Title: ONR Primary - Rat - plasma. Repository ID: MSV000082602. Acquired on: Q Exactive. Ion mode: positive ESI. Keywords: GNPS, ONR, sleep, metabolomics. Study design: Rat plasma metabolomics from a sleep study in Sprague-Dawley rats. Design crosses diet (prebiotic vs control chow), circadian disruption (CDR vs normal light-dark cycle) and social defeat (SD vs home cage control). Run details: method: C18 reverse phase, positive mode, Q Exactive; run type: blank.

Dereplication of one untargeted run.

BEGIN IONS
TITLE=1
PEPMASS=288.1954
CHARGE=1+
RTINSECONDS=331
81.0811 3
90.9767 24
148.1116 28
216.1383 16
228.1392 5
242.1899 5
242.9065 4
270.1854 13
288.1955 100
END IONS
Composition C18H26NO2+; not identified further. Confidence 0.99.
Assigned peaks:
  288.1955 C18H26NO2+ precursor
  270.1854 C18H24NO+ loss of H2O
  242.1899 C17H24N+ loss of CH2O2
  228.1392 C15H18NO+ loss of C3H8O
  216.1383 C14H18NO+ loss of C4H8O
  148.1116 C10H14N+

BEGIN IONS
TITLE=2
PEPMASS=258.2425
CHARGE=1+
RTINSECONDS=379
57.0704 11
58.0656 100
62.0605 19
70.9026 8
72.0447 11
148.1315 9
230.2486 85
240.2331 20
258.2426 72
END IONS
Likely formula C15H31NO2 ([M+H]+, ion C15H32NO2+). Confidence 0.87.
Assigned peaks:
  258.2426 C15H32NO2+ precursor
  240.2331 C15H30NO+ loss of H2O
  230.2486 C14H32NO+ loss of CO
  72.0447 C3H6NO+
  62.0605 C2H8NO+
  58.0656 C3H8N+
  57.0704 C4H9+
Structure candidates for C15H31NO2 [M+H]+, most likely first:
  CCCCCCCCCCCCN(C=O)CCO (in silico) (0.20)
  not listed (0.80)

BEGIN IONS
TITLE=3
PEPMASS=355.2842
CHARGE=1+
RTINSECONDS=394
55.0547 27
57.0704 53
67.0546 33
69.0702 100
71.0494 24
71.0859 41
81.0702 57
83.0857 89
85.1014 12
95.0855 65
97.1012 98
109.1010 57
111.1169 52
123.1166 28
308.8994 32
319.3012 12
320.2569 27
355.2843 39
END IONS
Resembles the [M+H-H2O]+ spectrum of MG 18:1 (m/z 339.2894); the precursor differs by +O. That gives C21H39O4+. Most simply an extra oxygen (hydroxylated or oxidized form), position undetermined. Treat the relationship as a lead only.
Assigned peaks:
  355.2843 C21H39O4+ precursor
  123.1166 C9H15+
  111.1169 C8H15+
  109.1010 C8H13+
  97.1012 C7H13+
  95.0855 C7H11+
  85.1014 C6H13+
  83.0857 C6H11+
  81.0702 C6H9+
  71.0859 C5H11+
  71.0494 C4H7O+
  69.0702 C5H9+
  67.0546 C5H7+
  57.0704 C4H9+
  55.0547 C4H7+

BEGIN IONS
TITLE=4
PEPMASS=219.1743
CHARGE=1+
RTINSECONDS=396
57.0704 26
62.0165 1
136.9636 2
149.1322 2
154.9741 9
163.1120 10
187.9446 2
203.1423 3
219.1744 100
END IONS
Likely formula C15H22O ([M+H]+, ion C15H23O+). Confidence 0.93.
Assigned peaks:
  219.1744 C15H23O+ precursor
  203.1423 C14H19O+ loss of CH4
  163.1120 C11H15O+ loss of C4H8
  149.1322 C11H17+ loss of C4H6O
  57.0704 C4H9+
Structure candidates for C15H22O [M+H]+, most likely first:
  3,5-Di-tert-butylbenzaldehyde, CC(C)(C)c1cc(C=O)cc(C(C)(C)C)c1 (0.18)
  not listed (0.82)

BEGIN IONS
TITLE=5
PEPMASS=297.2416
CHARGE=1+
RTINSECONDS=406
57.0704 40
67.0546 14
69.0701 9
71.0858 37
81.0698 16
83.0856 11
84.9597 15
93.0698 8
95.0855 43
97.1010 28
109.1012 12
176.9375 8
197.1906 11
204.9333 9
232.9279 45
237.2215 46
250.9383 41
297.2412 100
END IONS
Composition C18H33O3+; not identified further. Confidence 1.00.
Assigned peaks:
  297.2412 C18H33O3+ precursor
  237.2215 C16H29O+ loss of C2H4O2
  197.1906 C13H25O+
  109.1012 C8H13+
  97.1010 C7H13+
  95.0855 C7H11+
  93.0698 C7H9+
  83.0856 C6H11+
  81.0698 C6H9+
  71.0858 C5H11+
  69.0701 C5H9+
  67.0546 C5H7+
  57.0704 C4H9+

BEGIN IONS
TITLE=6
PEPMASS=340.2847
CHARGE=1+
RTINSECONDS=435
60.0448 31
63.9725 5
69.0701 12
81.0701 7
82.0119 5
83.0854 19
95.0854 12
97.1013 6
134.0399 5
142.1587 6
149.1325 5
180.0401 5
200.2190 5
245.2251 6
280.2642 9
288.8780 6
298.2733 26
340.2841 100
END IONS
Composition C20H38NO3+; not identified further. Confidence 1.00.
Assigned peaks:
  340.2841 C20H38NO3+ precursor
  298.2733 C18H36NO2+ loss of C2H2O
  280.2642 C18H34NO+ loss of C2H4O2
  149.1325 C11H17+
  142.1587 C9H20N+
  97.1013 C7H13+
  95.0854 C7H11+
  83.0854 C6H11+
  81.0701 C6H9+
  69.0701 C5H9+
  60.0448 C2H6NO+

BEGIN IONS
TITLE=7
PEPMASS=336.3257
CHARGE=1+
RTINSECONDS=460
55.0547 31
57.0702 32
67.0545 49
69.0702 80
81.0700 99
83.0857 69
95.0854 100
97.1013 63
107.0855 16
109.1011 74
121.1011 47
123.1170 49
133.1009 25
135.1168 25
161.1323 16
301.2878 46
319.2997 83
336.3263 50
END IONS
Composition C22H42NO+; not identified further. Confidence 0.99.
Assigned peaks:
  336.3263 C22H42NO+ precursor
  319.2997 C22H39O+ loss of NH3
  301.2878 C22H37+ loss of H2O + NH3
  161.1323 C12H17+
  135.1168 C10H15+
  133.1009 C10H13+
  123.1170 C9H15+
  121.1011 C9H13+
  109.1011 C8H13+
  107.0855 C8H11+
  97.1013 C7H13+
  95.0854 C7H11+
  83.0857 C6H11+
  81.0700 C6H9+
  69.0702 C5H9+
  67.0545 C5H7+
  57.0702 C4H9+
  55.0547 C4H7+

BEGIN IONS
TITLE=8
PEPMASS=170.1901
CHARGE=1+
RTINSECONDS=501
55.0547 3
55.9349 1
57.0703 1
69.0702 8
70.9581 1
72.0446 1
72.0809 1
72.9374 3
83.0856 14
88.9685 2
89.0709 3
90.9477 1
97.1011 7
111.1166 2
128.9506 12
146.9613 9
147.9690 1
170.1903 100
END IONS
Composition C11H24N+; not identified further. Confidence 0.94.
Assigned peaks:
  170.1903 C11H24N+ precursor
  111.1166 C8H15+ loss of C3H9N
  97.1011 C7H13+ loss of C4H11N
  83.0856 C6H11+ loss of C5H13N
  72.0809 C4H10N+ loss of C7H14
  69.0702 C5H9+
  57.0703 C4H9+
  55.0547 C4H7+
